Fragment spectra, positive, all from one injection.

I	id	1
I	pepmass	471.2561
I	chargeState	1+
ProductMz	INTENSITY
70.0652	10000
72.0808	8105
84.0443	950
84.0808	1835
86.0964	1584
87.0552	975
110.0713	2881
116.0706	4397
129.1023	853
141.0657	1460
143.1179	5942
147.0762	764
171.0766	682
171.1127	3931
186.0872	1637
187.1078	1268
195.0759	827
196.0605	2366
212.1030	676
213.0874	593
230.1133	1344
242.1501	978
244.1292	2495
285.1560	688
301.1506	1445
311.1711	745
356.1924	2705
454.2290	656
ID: Likely formula C20H34N6O7 ([M+H]+, ion C20H35N6O7+). Class: Polypeptides. Observed at 0.8 min.
Peak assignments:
- m/z 454.2290 C20H32N5O7+ (loss of NH3)
- m/z 356.1924 C15H26N5O5+ (loss of C5H9NO2)
- m/z 311.1711 C14H23N4O4+ (loss of C6H12N2O3)
- m/z 301.1506 C12H21N4O5+ (loss of C8H14N2O2)
- m/z 285.1560 C12H21N4O4+ (loss of C8H14N2O3)
- m/z 244.1292 C10H18N3O4+
- m/z 242.1501 C11H20N3O3+
- m/z 230.1133 C9H16N3O4+
- m/z 212.1030 C9H14N3O3+
- m/z 196.0605 C9H10NO4+
- m/z 195.0759 C9H11N2O3+
- m/z 187.1078 C8H15N2O3+
- m/z 186.0872 C7H12N3O3+
- m/z 171.1127 C8H15N2O2+
- m/z 171.0766 C7H11N2O3+
- m/z 147.0762 C5H11N2O3+
- m/z 143.1179 C7H15N2O+
- m/z 141.0657 C6H9N2O2+
- m/z 129.1023 C6H13N2O+
- m/z 116.0706 C5H10NO2+
- m/z 110.0713 C5H8N3+
- m/z 87.0552 C3H7N2O+
- m/z 86.0964 C5H12N+
- m/z 84.0808 C5H10N+
- m/z 84.0443 C4H6NO+
- m/z 72.0808 C4H10N+
- m/z 70.0652 C4H8N+

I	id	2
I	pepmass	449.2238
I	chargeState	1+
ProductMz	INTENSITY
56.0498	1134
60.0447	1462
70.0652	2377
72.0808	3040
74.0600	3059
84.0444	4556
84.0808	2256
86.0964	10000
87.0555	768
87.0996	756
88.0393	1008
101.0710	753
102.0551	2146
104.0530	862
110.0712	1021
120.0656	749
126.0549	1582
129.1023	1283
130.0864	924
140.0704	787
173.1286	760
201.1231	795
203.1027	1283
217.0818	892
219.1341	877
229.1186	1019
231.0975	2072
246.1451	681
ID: Likely formula C18H32N4O9 ([M+H]+, ion C18H33N4O9+). Observed at 0.8 min.
Peak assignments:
- m/z 246.1451 C10H20N3O4+
- m/z 231.0975 C9H15N2O5+
- m/z 229.1186 C10H17N2O4+
- m/z 219.1341 C9H19N2O4+
- m/z 217.0818 C8H13N2O5+
- m/z 203.1027 C8H15N2O4+
- m/z 201.1231 C9H17N2O3+
- m/z 173.1286 C8H17N2O2+
- m/z 140.0704 C7H10NO2+
- m/z 130.0864 C6H12NO2+
- m/z 129.1023 C6H13N2O+
- m/z 126.0549 C6H8NO2+
- m/z 120.0656 C4H10NO3+
- m/z 110.0712 C5H8N3+
- m/z 102.0551 C4H8NO2+
- m/z 101.0710 C4H9N2O+
- m/z 88.0393 C3H6NO2+
- m/z 87.0555 C3H7N2O+
- m/z 86.0964 C5H12N+
- m/z 84.0808 C5H10N+
- m/z 84.0444 C4H6NO+
- m/z 74.0600 C3H8NO+
- m/z 72.0808 C4H10N+
- m/z 70.0652 C4H8N+
- m/z 60.0447 C2H6NO+
- m/z 56.0498 C3H6N+

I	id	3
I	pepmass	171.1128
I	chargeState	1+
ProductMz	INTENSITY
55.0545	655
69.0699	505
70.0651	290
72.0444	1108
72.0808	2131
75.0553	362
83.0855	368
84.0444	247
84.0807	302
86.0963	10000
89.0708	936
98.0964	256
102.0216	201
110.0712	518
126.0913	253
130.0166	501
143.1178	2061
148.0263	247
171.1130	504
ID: Ion formula C8H15N2O2+; adduct and structure open. Observed at 0.9 min.
Peak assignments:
- m/z 171.1130 C8H15N2O2+ (precursor)
- m/z 143.1178 C7H15N2O+ (loss of CO)
- m/z 89.0708 C3H9N2O+ (loss of C5H6O)
- m/z 86.0963 C5H12N+ (loss of C3H3NO2)
- m/z 72.0808 C4H10N+ (loss of C4H5NO2)
- m/z 72.0444 C3H6NO+ (loss of C5H9NO)
- m/z 69.0699 C5H9+ (loss of C3H6N2O2)
- m/z 55.0545 C4H7+ (loss of C4H8N2O2)
Structure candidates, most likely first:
- 0.30 Gly-Ile, CCC(C)C(NC(=O)CN)C(=O)O as [M+H-H2O]+
- 0.07 CCC(C)C1NC(=O)CNC1=O as [M+H]+
- 0.03 Gly-Leu, CC(C)CC(NC(=O)CN)C(=O)O as [M+H-H2O]+
- 0.60 not listed

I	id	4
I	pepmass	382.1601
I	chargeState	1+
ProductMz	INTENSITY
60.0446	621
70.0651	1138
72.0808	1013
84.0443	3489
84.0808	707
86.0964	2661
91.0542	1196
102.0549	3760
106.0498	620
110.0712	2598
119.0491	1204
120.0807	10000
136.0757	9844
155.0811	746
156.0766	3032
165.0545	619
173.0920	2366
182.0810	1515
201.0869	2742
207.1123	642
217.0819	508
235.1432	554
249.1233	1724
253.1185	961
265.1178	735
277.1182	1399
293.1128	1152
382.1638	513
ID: Likely formula C17H23N3O7 ([M+H]+, ion C17H24N3O7+). Observed at 0.9 min.
Peak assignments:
- m/z 382.1638 C17H24N3O7+ (precursor)
- m/z 293.1128 C14H17N2O5+ (loss of C3H7NO2)
- m/z 277.1182 C14H17N2O4+ (loss of C3H7NO3)
- m/z 265.1178 C13H17N2O4+ (loss of C4H7NO3)
- m/z 253.1185 C12H17N2O4+ (loss of C5H7NO3)
- m/z 249.1233 C13H17N2O3+ (loss of C4H7NO4)
- m/z 235.1432 C13H19N2O2+ (loss of C4H5NO5)
- m/z 217.0819 C8H13N2O5+ (loss of C9H11NO2)
- m/z 207.1123 C11H15N2O2+ (loss of C6H9NO5)
- m/z 201.0869 C8H13N2O4+ (loss of C9H11NO3)
- m/z 182.0810 C9H12NO3+
- m/z 173.0920 C7H13N2O3+
- m/z 165.0545 C9H9O3+
- m/z 156.0766 C6H10N3O2+
- m/z 155.0811 C7H11N2O2+
- m/z 136.0757 C8H10NO+
- m/z 120.0807 C8H10N+
- m/z 119.0491 C8H7O+
- m/z 110.0712 C5H8N3+
- m/z 106.0498 C3H8NO3+
- m/z 102.0549 C4H8NO2+
- m/z 91.0542 C7H7+
- m/z 86.0964 C5H12N+
- m/z 84.0808 C5H10N+
- m/z 84.0443 C4H6NO+
- m/z 72.0808 C4H10N+
- m/z 70.0651 C4H8N+
- m/z 60.0446 C2H6NO+
Structure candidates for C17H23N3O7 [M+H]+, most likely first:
- 0.49 Glu-Ala-Tyr, CC(NC(=O)C(N)CCC(=O)O)C(=O)NC(Cc1ccc(O)cc1)C(=O)O
- 0.09 Ala-Glu-Tyr, CC(N)C(=O)NC(CCC(=O)O)C(=O)NC(Cc1ccc(O)cc1)C(=O)O
- 0.42 not listed

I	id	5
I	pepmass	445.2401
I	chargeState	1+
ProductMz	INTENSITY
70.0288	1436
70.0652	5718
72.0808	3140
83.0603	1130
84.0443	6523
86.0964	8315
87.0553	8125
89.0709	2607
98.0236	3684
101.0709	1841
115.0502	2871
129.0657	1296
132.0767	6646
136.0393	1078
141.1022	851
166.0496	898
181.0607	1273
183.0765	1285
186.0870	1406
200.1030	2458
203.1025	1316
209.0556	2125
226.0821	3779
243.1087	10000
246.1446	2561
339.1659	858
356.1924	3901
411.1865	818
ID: Likely formula C18H32N6O7 ([M+H]+, ion C18H33N6O7+). Class: Polypeptides. Observed at 0.9 min.
Peak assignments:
- m/z 356.1924 C15H26N5O5+ (loss of C3H7NO2)
- m/z 339.1659 C15H23N4O5+ (loss of C3H10N2O2)
- m/z 246.1446 C10H20N3O4+ (loss of C8H13N3O3)
- m/z 243.1087 C9H15N4O4+
- m/z 226.0821 C9H12N3O4+
- m/z 209.0556 C9H9N2O4+
- m/z 203.1025 C8H15N2O4+
- m/z 200.1030 C8H14N3O3+
- m/z 186.0870 C7H12N3O3+
- m/z 183.0765 C8H11N2O3+
- m/z 181.0607 C8H9N2O3+
- m/z 166.0496 C8H8NO3+
- m/z 141.1022 C7H13N2O+
- m/z 136.0393 C7H6NO2+
- m/z 132.0767 C4H10N3O2+
- m/z 129.0657 C5H9N2O2+
- m/z 115.0502 C4H7N2O2+
- m/z 101.0709 C4H9N2O+
- m/z 98.0236 C4H4NO2+
- m/z 89.0709 C3H9N2O+
- m/z 87.0553 C3H7N2O+
- m/z 86.0964 C5H12N+
- m/z 84.0443 C4H6NO+
- m/z 83.0603 C4H7N2+
- m/z 72.0808 C4H10N+
- m/z 70.0652 C4H8N+
- m/z 70.0288 C3H4NO+

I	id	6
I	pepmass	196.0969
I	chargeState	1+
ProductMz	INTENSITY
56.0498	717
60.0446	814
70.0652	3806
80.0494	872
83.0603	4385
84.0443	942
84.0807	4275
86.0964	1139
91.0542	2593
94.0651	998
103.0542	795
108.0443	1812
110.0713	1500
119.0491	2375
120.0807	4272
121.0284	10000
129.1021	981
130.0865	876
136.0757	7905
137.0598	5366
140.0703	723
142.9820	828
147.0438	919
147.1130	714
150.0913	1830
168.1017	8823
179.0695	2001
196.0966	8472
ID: Likely formula C10H13NO3 ([M+H]+, ion C10H14NO3+). Observed at 0.9 min.
Peak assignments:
- m/z 196.0966 C10H14NO3+ (precursor)
- m/z 179.0695 C10H11O3+ (loss of NH3)
- m/z 168.1017 C9H14NO2+ (loss of CO)
- m/z 150.0913 C9H12NO+ (loss of CH2O2)
- m/z 147.0438 C9H7O2+ (loss of CH7NO)
- m/z 140.0703 C7H10NO2+ (loss of C3H4O)
- m/z 137.0598 C8H9O2+ (loss of C2H5NO)
- m/z 136.0757 C8H10NO+ (loss of C2H4O2)
- m/z 130.0865 C6H12NO2+ (loss of C4H2O)
- m/z 121.0284 C7H5O2+ (loss of C3H9NO)
- m/z 120.0807 C8H10N+ (loss of C2H4O3)
- m/z 119.0491 C8H7O+ (loss of C2H7NO2)
- m/z 108.0443 C6H6NO+ (loss of C4H8O2)
- m/z 103.0542 C8H7+ (loss of C2H7NO3)
- m/z 94.0651 C6H8N+ (loss of C4H6O3)
- m/z 91.0542 C7H7+ (loss of C3H7NO3)
- m/z 84.0807 C5H10N+ (loss of C5H4O3)
- m/z 84.0443 C4H6NO+ (loss of C6H8O2)
- m/z 80.0494 C5H6N+ (loss of C5H8O3)
- m/z 70.0652 C4H8N+ (loss of C6H6O3)
- m/z 60.0446 C2H6NO+ (loss of C8H8O2)
- m/z 56.0498 C3H6N+ (loss of C7H8O3)

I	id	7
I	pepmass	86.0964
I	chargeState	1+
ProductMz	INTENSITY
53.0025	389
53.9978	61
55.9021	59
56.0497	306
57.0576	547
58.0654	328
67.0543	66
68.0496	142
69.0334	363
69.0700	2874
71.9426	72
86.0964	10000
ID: Ion formula C5H12N+; adduct and structure open. May be an in-source fragment. Observed at 0.9 min.
Peak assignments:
- m/z 86.0964 C5H12N+ (precursor)
- m/z 69.0700 C5H9+ (loss of NH3)
- m/z 58.0654 C3H8N+ (loss of C2H4)
- m/z 56.0497 C3H6N+ (loss of C2H6)

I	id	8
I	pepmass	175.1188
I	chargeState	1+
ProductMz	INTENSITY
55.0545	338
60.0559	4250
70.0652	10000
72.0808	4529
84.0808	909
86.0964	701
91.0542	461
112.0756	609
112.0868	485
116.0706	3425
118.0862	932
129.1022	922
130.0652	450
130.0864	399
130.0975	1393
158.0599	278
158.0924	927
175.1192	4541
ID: Likely formula C6H14N4O2 ([M+H]+, ion C6H15N4O2+). Class: Carboxylic acids and derivatives. Observed at 0.9 min.
Peak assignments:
- m/z 175.1192 C6H15N4O2+ (precursor)
- m/z 158.0924 C6H12N3O2+ (loss of NH3)
- m/z 130.0975 C5H12N3O+ (loss of CH3NO)
- m/z 118.0862 C5H12NO2+ (loss of CH3N3)
- m/z 116.0706 C5H10NO2+ (loss of CH5N3)
- m/z 112.0868 C5H10N3+ (loss of CH5NO2)
- m/z 86.0964 C5H12N+ (loss of CH3N3O2)
- m/z 84.0808 C5H10N+ (loss of CH5N3O2)
- m/z 72.0808 C4H10N+ (loss of C2H5N3O2)
- m/z 70.0652 C4H8N+ (loss of C2H7N3O2)
Structure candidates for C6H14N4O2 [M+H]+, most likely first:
- 0.43 Arginine, NC(N)=NCCCC(N)C(=O)O
- 0.57 not listed

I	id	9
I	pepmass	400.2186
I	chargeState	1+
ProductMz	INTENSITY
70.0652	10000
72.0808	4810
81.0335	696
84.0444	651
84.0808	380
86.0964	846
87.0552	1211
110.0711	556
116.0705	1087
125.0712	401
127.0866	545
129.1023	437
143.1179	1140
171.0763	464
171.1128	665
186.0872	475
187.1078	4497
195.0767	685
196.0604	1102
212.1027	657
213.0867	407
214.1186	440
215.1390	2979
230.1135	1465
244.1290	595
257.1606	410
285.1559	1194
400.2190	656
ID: Likely formula C17H29N5O6 ([M+H]+, ion C17H30N5O6+). Observed at 0.9 min.
Peak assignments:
- m/z 400.2190 C17H30N5O6+ (precursor)
- m/z 285.1559 C12H21N4O4+ (loss of C5H9NO2)
- m/z 257.1606 C11H21N4O3+ (loss of C6H9NO3)
- m/z 244.1290 C10H18N3O4+ (loss of C7H12N2O2)
- m/z 230.1135 C9H16N3O4+ (loss of C8H14N2O2)
- m/z 215.1390 C10H19N2O3+ (loss of C7H11N3O3)
- m/z 214.1186 C9H16N3O3+ (loss of C8H14N2O3)
- m/z 213.0867 C9H13N2O4+ (loss of C8H17N3O2)
- m/z 212.1027 C9H14N3O3+ (loss of C8H16N2O3)
- m/z 196.0604 C9H10NO4+
- m/z 195.0767 C9H11N2O3+
- m/z 187.1078 C8H15N2O3+
- m/z 186.0872 C7H12N3O3+
- m/z 171.1128 C8H15N2O2+
- m/z 171.0763 C7H11N2O3+
- m/z 143.1179 C7H15N2O+
- m/z 129.1023 C6H13N2O+
- m/z 127.0866 C6H11N2O+
- m/z 125.0712 C6H9N2O+
- m/z 116.0705 C5H10NO2+
- m/z 110.0711 C5H8N3+
- m/z 87.0552 C3H7N2O+
- m/z 86.0964 C5H12N+
- m/z 84.0444 C4H6NO+
- m/z 81.0335 C5H5O+
- m/z 72.0808 C4H10N+
- m/z 70.0652 C4H8N+

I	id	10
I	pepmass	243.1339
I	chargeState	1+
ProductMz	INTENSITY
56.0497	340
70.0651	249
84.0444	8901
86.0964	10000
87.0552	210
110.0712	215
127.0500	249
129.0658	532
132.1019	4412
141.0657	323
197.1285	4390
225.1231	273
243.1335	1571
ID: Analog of Pyroglutamylvaline (CC(C)C(NC(=O)C1CCC(=O)N1)C(=O)O); mass difference +14.0157, +CH2. (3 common, 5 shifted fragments) Likely C11H18N2O4, observed as [M+H]+. Probably one more CH2 (methylated form or homolog); the site is not known. The formula is firmer than the structure. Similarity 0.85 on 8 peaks. Observed at 0.9 min.
Peak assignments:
- m/z 243.1335 C11H19N2O4+ (precursor)
- m/z 225.1231 C11H17N2O3+ (loss of H2O)
- m/z 197.1285 C10H17N2O2+ (loss of CH2O2)
- m/z 132.1019 C6H14NO2+ (loss of C5H5NO2)
- m/z 129.0658 C5H9N2O2+ (loss of C6H10O2)
- m/z 86.0964 C5H12N+ (loss of C6H7NO4)
- m/z 84.0444 C4H6NO+ (loss of C7H13NO3)
- m/z 70.0651 C4H8N+ (loss of C7H11NO4)
- m/z 56.0497 C3H6N+ (loss of C8H13NO4)

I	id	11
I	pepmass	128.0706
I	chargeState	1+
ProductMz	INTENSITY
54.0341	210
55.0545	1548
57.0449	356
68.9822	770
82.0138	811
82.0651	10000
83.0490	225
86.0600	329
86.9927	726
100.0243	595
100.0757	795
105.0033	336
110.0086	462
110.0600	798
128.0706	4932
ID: Likely formula C6H9NO2 ([M+H]+, ion C6H10NO2+). Observed at 1.0 min.
Peak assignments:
- m/z 128.0706 C6H10NO2+ (precursor)
- m/z 110.0600 C6H8NO+ (loss of H2O)
- m/z 100.0757 C5H10NO+ (loss of CO)
- m/z 82.0651 C5H8N+ (loss of CH2O2)
- m/z 55.0545 C4H7+ (loss of C2H3NO2)
Structure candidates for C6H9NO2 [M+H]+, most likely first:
- 0.15 2,3,4,5-tetrahydropyridine-2-carboxylic acid, O=C(O)C1CCCC=N1
- 0.85 not listed

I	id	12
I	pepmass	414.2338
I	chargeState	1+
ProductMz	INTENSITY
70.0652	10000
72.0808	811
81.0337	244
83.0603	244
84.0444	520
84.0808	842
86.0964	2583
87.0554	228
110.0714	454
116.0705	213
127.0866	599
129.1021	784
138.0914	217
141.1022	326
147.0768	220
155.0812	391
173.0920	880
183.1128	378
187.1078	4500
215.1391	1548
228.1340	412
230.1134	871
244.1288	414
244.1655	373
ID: Likely formula C18H31N5O6 ([M+H]+, ion C18H32N5O6+). Observed at 1.0 min.
Peak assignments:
- m/z 244.1288 C10H18N3O4+ (loss of C8H14N2O2)
- m/z 230.1134 C9H16N3O4+ (loss of C9H16N2O2)
- m/z 228.1340 C10H18N3O3+ (loss of C8H14N2O3)
- m/z 215.1391 C10H19N2O3+ (loss of C8H13N3O3)
- m/z 187.1078 C8H15N2O3+
- m/z 173.0920 C7H13N2O3+
- m/z 129.1021 C6H13N2O+
- m/z 127.0866 C6H11N2O+
- m/z 110.0714 C5H8N3+
- m/z 86.0964 C5H12N+
- m/z 84.0808 C5H10N+
- m/z 84.0444 C4H6NO+
- m/z 72.0808 C4H10N+
- m/z 70.0652 C4H8N+
Structure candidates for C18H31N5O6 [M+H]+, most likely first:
- 0.11 CC(C)CC(N)C(=O)NC(CC(N)=O)C(=O)N1CCCC1C(=O)NC(C)C(=O)O (in silico)
- 0.05 CCC(C)C(N)C(=O)NC(CC(N)=O)C(=O)N1CCCC1C(=O)NC(C)C(=O)O (in silico)
- 0.84 not listed

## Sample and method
Organism: Mus musculus
Mass spectrometer: Q Exactive
Preparation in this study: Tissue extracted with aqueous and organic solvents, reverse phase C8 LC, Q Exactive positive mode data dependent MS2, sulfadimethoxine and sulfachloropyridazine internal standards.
Treatment: Trypanosoma cruzi infection
Time: 12 days post infection
Method: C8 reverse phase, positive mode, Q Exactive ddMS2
Material: small intestine contents
Study: Mice GIMap Small-Intestine Positive
MassIVE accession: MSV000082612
